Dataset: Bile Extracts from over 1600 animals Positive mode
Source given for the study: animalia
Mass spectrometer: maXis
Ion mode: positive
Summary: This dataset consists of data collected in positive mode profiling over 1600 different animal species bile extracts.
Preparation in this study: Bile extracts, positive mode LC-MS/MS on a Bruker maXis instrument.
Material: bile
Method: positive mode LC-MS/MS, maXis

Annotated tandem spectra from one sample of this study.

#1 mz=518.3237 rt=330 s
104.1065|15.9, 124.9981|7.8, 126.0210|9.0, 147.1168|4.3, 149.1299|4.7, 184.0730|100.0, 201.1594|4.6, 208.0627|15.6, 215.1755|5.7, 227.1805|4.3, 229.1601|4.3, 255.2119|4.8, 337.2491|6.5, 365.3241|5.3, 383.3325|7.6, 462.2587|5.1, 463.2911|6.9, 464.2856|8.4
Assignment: Fragments are those of a lysophosphatidylcholine. Mass fits LPC 18:3, C26H48NO7P, as [M+H]+.
Peak assignments: 104.1065 C5H14NO+; 124.9981 C2H6O4P+; 147.1168 C11H15+; 184.0730 C5H15NO4P+; 227.1805 C17H23+; 229.1601 C16H21O+; 255.2119 C19H27+; 462.2587 C22H41NO7P+ loss of C4H8

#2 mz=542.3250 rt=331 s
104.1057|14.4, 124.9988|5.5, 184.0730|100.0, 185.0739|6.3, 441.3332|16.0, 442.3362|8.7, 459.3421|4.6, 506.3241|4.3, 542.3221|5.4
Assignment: lysophosphatidylcholine; LPC 20:5; C28H48NO7P; [M+H]+.
Peak assignments: 104.1057 C5H14NO+; 124.9988 C2H6O4P+; 184.0730 C5H15NO4P+; 542.3221 C28H49NO7P+ (precursor)

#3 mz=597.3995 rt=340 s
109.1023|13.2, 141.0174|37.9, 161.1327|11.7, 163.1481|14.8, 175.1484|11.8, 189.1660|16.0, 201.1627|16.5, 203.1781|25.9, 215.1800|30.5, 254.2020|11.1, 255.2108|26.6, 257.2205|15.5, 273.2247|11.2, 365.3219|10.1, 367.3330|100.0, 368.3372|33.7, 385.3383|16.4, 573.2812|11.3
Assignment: Ion C33H57O9+, likely [M+H]+ of C33H56O9; structure open.
Peak assignments: 109.1023 C8H13+; 141.0174 C6H5O4+; 161.1327 C12H17+; 163.1481 C12H19+; 175.1484 C13H19+; 201.1627 C15H21+; 203.1781 C15H23+; 215.1800 C16H23+; 255.2108 C19H27+; 367.3330 C27H43+

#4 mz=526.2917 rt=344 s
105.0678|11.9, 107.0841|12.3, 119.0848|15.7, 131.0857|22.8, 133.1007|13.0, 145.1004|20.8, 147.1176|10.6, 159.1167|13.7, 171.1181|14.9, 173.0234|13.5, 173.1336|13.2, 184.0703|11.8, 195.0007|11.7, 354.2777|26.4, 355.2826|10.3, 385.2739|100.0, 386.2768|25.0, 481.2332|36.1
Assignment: Composition C27H45NO7P+; not identified further. Likely class: Glycerophospholipids.
Peak assignments: 107.0841 C8H11+; 119.0848 C9H11+; 131.0857 C10H11+; 133.1007 C10H13+; 145.1004 C11H13+; 147.1176 C11H15+; 159.1167 C12H15+; 385.2739 C25H37O3+ loss of C2H8NO4P; 481.2332 C25H38O7P+ loss of C2H7N

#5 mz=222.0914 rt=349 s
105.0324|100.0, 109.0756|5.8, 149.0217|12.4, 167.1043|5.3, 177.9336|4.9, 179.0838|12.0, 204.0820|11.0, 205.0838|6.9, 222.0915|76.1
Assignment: Ion C15H12NO+, likely [M+H]+ of C15H11NO; structure open.
Peak assignments: 105.0324 C7H5O+ loss of C8H7N; 179.0838 C14H11+ loss of HNCO; 204.0820 C15H10N+ loss of H2O; 222.0915 C15H12NO+ (precursor)
Structure candidates for C15H11NO [M+H]+, most likely first: 48% 2,5-Diphenyloxazole, c1ccc(-c2cnc(-c3ccccc3)o2)cc1; 7% 3-phenylisochromen-1-imine, N=c1oc(-c2ccccc2)cc2ccccc12; 7% 3-oxo-2,3-diphenylpropanenitrile, N#CC(C(=O)c1ccccc1)c1ccccc1; 38% none of these

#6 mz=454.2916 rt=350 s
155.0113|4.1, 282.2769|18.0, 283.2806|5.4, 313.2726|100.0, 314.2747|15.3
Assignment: Level 3: LPE 16:0 | C21H44NO7P | [M+H]+.
Peak assignments: 282.2769 C18H36NO+ loss of C3H9O6P; 313.2726 C19H37O3+ loss of C2H8NO4P

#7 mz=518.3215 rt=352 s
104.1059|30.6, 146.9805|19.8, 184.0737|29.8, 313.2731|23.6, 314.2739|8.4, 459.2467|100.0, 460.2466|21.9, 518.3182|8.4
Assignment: [M+Na]+ of LPC 16:0, C24H50NO7P.
Peak assignments: 104.1059 C5H14NO+; 146.9805 C2H5NaO4P+; 313.2731 C19H37O3+; 459.2467 C21H41NaO7P+ loss of C3H9N; 518.3182 C24H50NNaO7P+ (precursor)

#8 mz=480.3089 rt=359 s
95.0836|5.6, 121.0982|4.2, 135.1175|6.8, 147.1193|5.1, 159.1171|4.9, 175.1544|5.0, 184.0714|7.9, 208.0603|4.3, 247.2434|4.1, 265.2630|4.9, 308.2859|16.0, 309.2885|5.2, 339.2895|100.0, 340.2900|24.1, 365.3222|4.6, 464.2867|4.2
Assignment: Composition C23H47NO7P+; not identified further.
Peak assignments: 135.1175 C10H15+; 159.1171 C12H15+; 184.0714 C5H15NO4P+; 208.0603 C10H10NO4+; 247.2434 C18H31+; 339.2895 C21H39O3+ loss of C2H8NO4P

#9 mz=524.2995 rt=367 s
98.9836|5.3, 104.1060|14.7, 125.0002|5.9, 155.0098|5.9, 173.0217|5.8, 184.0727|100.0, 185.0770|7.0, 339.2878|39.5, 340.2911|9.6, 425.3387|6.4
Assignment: [M+H]+ of LPS 18:1, C24H46NO9P.
Peak assignments: 98.9836 H4O4P+; 104.1060 C5H14NO+; 125.0002 C2H6O4P+; 155.0098 C3H8O5P+; 184.0727 C5H15NO4P+; 339.2878 C21H39O3+ loss of C3H8NO6P

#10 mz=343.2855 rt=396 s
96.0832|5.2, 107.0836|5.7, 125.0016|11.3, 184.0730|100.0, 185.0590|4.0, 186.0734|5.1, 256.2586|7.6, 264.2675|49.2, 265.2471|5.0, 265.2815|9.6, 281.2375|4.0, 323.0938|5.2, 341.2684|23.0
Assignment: Unassigned.

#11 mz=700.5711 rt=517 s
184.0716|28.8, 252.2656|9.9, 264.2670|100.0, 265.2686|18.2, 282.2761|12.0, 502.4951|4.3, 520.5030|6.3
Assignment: [M+H]+ of HexCer 18:1;O2/16:0, C40H77NO8 (rule-based lipid annotation).
Peak assignments: 252.2656 C17H34N+; 264.2670 C18H34N+; 282.2761 C18H36NO+; 502.4951 C34H64NO+ loss of C6H14O7; 520.5030 C34H66NO2+ loss of C6H12O6

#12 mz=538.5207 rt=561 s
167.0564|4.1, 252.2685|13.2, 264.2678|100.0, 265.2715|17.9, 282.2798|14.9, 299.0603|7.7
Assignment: Level 3: Cer 18:1;O2/16:0 | C34H67NO3 | [M+H]+. Double-bond positions are not determined.
Peak assignments: 252.2685 C17H34N+; 264.2678 C18H34N+; 282.2798 C18H36NO+

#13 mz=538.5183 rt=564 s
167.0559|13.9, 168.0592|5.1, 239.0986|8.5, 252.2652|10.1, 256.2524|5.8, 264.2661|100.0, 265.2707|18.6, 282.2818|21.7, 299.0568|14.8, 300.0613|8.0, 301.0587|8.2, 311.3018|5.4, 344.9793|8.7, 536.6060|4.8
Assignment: Fragments are those of a ceramide. Mass fits Cer 18:1;O2/16:0, C34H67NO3, as [M+H]+. Double-bond positions are not determined.
Peak assignments: 264.2661 C18H34N+

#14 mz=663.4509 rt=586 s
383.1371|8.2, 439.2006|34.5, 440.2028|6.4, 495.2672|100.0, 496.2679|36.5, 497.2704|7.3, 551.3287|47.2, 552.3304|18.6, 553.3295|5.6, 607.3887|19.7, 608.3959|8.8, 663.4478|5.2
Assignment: Putatively Tris(2,4-di-tert-butylphenyl)phosphate (C42H63O4P, [M+H]+): CC(C)(C)c1ccc(OP(=O)(Oc2ccc(C(C)(C)C)cc2C(C)(C)C)Oc2ccc(C(C)(C)C)cc2C(C)(C)C)c(C(C)(C)C)c1.
Peak assignments: 383.1371 C22H24O4P+; 439.2006 C26H32O4P+; 495.2672 C30H40O4P+ loss of C12H24; 551.3287 C34H48O4P+ loss of C8H16; 607.3887 C38H56O4P+ loss of C4H8; 663.4478 C42H64O4P+ (precursor)
